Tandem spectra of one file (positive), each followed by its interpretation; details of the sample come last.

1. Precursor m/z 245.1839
86.0967(36) C5H12N+
87.1007(1)
100.0668(1)
106.0445(2)
110.0688(1)
120.0792(2) C8H10N+
128.1022(1)
129.1014(6) C6H13N2O+
130.0875(2) C6H12NO2+
132.1012(2) C6H14NO2+
147.0787(1)
147.1118(2) C6H15N2O2+ (loss of C6H10O)
158.0633(1)
169.0914(1)
187.0827(2)
197.1196(1)
199.1797(5) C11H23N2O+ (loss of CH2O2)
203.0663(1)
214.1224(1)
226.1037(1)
229.1166(1)
245.1827(100)
Annotation: Likely formula C12H24N2O3 ([M+H]+, ion C12H25N2O3+). Class: Carboxylic acids and derivatives. Elutes at 112 s.
Possible structures for C12H24N2O3 [M+H]+ (probability): 25% Leucylleucine, CC(C)CC(N)C(=O)NC(CC(C)C)C(=O)O; 8% H-Leu-Ile-OH, CCC(C)C(NC(=O)C(N)CC(C)C)C(=O)O; 6% 2-(2-aminohexanoylamino)-4-methylpentanoic acid, CCCCC(N)C(=O)NC(CC(C)C)C(=O)O; 4% H-Ile-Leu-OH, CCC(C)C(N)C(=O)NC(CC(C)C)C(=O)O; 57% none of these

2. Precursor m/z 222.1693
86.0927(3)
129.1017(2)
130.0449(2)
147.1131(3)
156.0769(2)
163.1213(90) C10H15N2+ (loss of CH5N3)
164.1231(5)
166.1193(2)
180.1574(2)
205.1154(2)
205.1440(9) C11H17N4+ (loss of NH3)
206.1138(2)
206.1497(3)
222.1683(100)
Annotation: Likely formula C11H19N5 ([M+H]+, ion C11H20N5+). Elutes at 118 s.

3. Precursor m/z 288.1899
86.0958(6) C5H12N+
101.0683(5)
116.0698(100) C5H10NO2+
117.0723(14)
118.0851(6) C5H12NO2+
120.0772(7) C3H10N3O2+
129.1013(43) C6H13N2O+
132.1004(16) C6H14NO2+
143.1174(31) C7H15N2O+
144.1194(6)
154.1267(5)
157.0956(32) C7H13N2O2+
158.0861(9)
171.0734(5)
171.1103(33)
172.1160(10)
180.1140(6)
244.1638(5) C11H22N3O3+ (loss of C2H4O)
245.1337(10)
286.1403(5)
286.1743(10)
288.1898(23) precursor
Annotation: Likely formula C13H25N3O4 ([M+H]+, ion C13H26N3O4+). Elutes at 120 s.
Possible structures for C13H25N3O4 [M+H]+ (probability): 13% Gly-Leu-Val, CC(C)CC(NC(=O)CN)C(=O)NC(C(=O)O)C(C)C; 4% Gly-Ile-Val, CCC(C)C(NC(=O)CN)C(=O)NC(C(=O)O)C(C)C; 83% none of these

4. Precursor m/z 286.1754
86.0970(8) C5H12N+
116.0703(100) C5H10NO2+
117.0717(6)
129.1024(3)
143.1174(23) C7H15N2O+
171.1113(21) C8H15N2O2+
175.1077(7) C7H15N2O3+
286.1752(12) precursor
Annotation: Likely formula C13H23N3O4 ([M+H]+, ion C13H24N3O4+). Elutes at 121 s.
Possible structures for C13H23N3O4 [M+H]+ (probability): 5% Ala-Val-Pro, CC(N)C(=O)NC(C(=O)N1CCCC1C(=O)O)C(C)C; 5% CC(C)CC(N)C(=O)NCC(=O)N1CCCC1C(=O)O; 4% Gly-Leu-Pro, CC(C)CC(NC(=O)CN)C(=O)N1CCCC1C(=O)O; 86% none of these

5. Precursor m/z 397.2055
86.0957(4)
110.0682(3)
116.0677(5)
142.1211(12)
173.1274(7) C8H17N2O2+
183.0765(4) C8H11N2O3+
183.1475(19) C10H19N2O+
185.1257(11)
215.1367(10) C10H19N2O3+
229.1530(100) C11H21N2O3+
230.1549(8)
238.1149(5)
239.1761(3)
244.1250(5)
266.1126(49) C12H16N3O4+
267.1161(4)
284.1954(20) C14H26N3O3+
351.2005(89) C17H27N4O4+ (loss of CH2O2)
352.2028(24)
379.1947(21) C18H27N4O5+ (loss of H2O)
380.2014(4)
397.2066(70) precursor
Annotation: Likely formula C18H28N4O6 ([M+H]+, ion C18H29N4O6+). Class: Polypeptides. Elutes at 151 s.
Possible structures for C18H28N4O6 [M+H]+ (probability): 18% CCC(C)C(NC(=O)C1CCCN1C(=O)CNC(=O)C1CCC(=O)N1)C(=O)O (in silico); 5% CC(C)CC(NC(=O)C1CCCN1C(=O)CNC(=O)C1CCC(=O)N1)C(=O)O (in silico); 77% none of these

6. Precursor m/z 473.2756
86.0950(5) C5H12N+
116.0719(7) C5H10NO2+
181.0963(5) C9H13N2O2+
183.1478(19) C10H19N2O+
201.1037(6) C12H13N2O+
211.1403(16) C6H19N4O4+
217.1309(17)
219.1490(5) C13H19N2O+
229.1520(100) C11H21N2O3+
230.1555(10)
231.1610(5)
245.1246(13) C9H17N4O4+
245.1858(5) C12H25N2O3+
247.1439(11) C14H19N2O2+
263.1180(4)
263.1405(9)
342.1829(4)
342.2445(4) C22H32NO2+
358.2122(5) C20H28N3O3+
360.2257(10) C20H30N3O3+
376.2224(7) C20H30N3O4+ (loss of C5H7NO)
473.2755(69) precursor
Annotation: Likely formula C25H36N4O5 ([M+H]+, ion C25H37N4O5+). Class: Polypeptides. Elutes at 185 s.
Possible structures for C25H36N4O5 [M+H]+ (probability): 11% CCC(C)C(NC(=O)C1CCCN1C(=O)C(Cc1ccccc1)NC(=O)C1CCCN1)C(=O)O (in silico); 6% CC(C)CC(NC(=O)C1CCCN1C(=O)C(Cc1ccccc1)NC(=O)C1CCCN1)C(=O)O (in silico); 83% none of these

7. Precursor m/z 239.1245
105.0282(13)
106.0393(10)
163.0733(100) C10H11O2+ (loss of C3H8O2)
164.0757(4)
164.1492(4)
164.2067(2)
181.0845(11) C10H13O3+ (loss of C3H6O)
194.0941(7)
Annotation: Likely formula C13H18O4 ([M+H]+, ion C13H19O4+). Class: Benzene and substituted derivatives. Elutes at 244 s.
Possible structures for C13H18O4 [M+H]+ (probability): 30% 1-(2-hydroxypropoxy)propan-2-yl benzoate, CC(O)COCC(C)OC(=O)c1ccccc1; 12% 3-(3-hydroxypropoxy)propyl benzoate, O=C(OCCCOCCCO)c1ccccc1; 6% 2-(2-hydroxypropoxy)propyl benzoate, CC(O)COC(C)COC(=O)c1ccccc1; 6% 1-(1-hydroxypropan-2-yloxy)propan-2-yl benzoate, CC(CO)OCC(C)OC(=O)c1ccccc1; 3% 2-(1-hydroxypropan-2-yloxy)propyl benzoate, CC(CO)OC(C)COC(=O)c1ccccc1; 43% none of these

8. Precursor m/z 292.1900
120.0785(35)
121.0821(5)
127.1123(5) C8H15O+
131.0440(3)
149.0564(4)
166.0850(100) C9H12NO2+
167.0919(8)
184.0475(3)
208.1191(4)
246.1710(2)
247.1893(3)
Annotation: [M+H]+ of C17H25NO3. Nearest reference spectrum Phe-C8:0, C(c1ccccc1)C(NC(=O)CCCCCCC)C(=O)O; the fit is partial, so an isomer is as likely. Elutes at 302 s.

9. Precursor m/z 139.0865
96.0709(4)
109.0744(14) C6H9N2+ (loss of CH2O)
121.0747(13) C7H9N2+ (loss of H2O)
139.0849(100) precursor
Annotation: Likely formula C7H10N2O ([M+H]+, ion C7H11N2O+). Elutes at 308 s.
Possible structures for C7H10N2O [M+H]+ (probability): 10% 4,4a,5,8-tetrahydro-2H-pyrido[2,3-d][1,3]oxazine, C1=CNC2=NCOCC2C1; 4% 3-(1H-imidazol-2-yl)but-3-en-1-ol, C=C(CCO)c1ncc[nH]1; 86% none of these

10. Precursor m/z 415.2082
91.0466(4)
92.0547(6)
103.0246(6)
103.0408(6)
107.0051(6)
107.0905(5)
111.0700(10)
117.0671(7)
118.9855(6)
119.0841(100)
133.0475(7) C5H9O4+
135.0862(13)
212.9029(8)
219.1084(4)
223.1496(7) C17H19+
281.1507(8)
300.1652(6)
331.1258(5)
336.2217(4)
368.2571(6)
412.2694(4)
413.2615(6)
Annotation: Composition C22H32NaO6+; not identified further. Elutes at 314 s.

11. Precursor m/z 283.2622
97.1004(15) C7H13+
113.1248(12)
121.0997(10) C9H13+
122.1055(10)
125.0945(16) C8H13O+
137.1289(11)
139.1112(26) C9H15O+
162.1296(10)
163.1405(13)
167.1400(27)
171.1422(17)
177.1633(25)
179.1790(11) C13H23+
181.1345(9)
181.1577(30) C12H21O+
185.1555(29) C11H21O2+ (loss of C7H14)
227.2013(23) C14H27O2+ (loss of C4H8)
247.2360(23)
254.2486(11)
265.2549(100) C18H33O+ (loss of H2O)
266.2111(12)
283.2597(38) precursor
Annotation: Composition C18H35O2+; not identified further. Elutes at 385 s.

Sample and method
Organism: Staphylococcus gallinarum
Acquired on: maXis
Preparation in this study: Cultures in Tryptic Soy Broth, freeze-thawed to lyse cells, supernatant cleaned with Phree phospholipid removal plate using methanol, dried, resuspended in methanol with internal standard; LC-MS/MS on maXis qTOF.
Medium: Tryptic Soy Broth
Setting: healthy human skin isolate
Extract: methanol
Material: bacterial culture supernatant extract
Dataset: Staphylococcus healthy skin isolates
Accession: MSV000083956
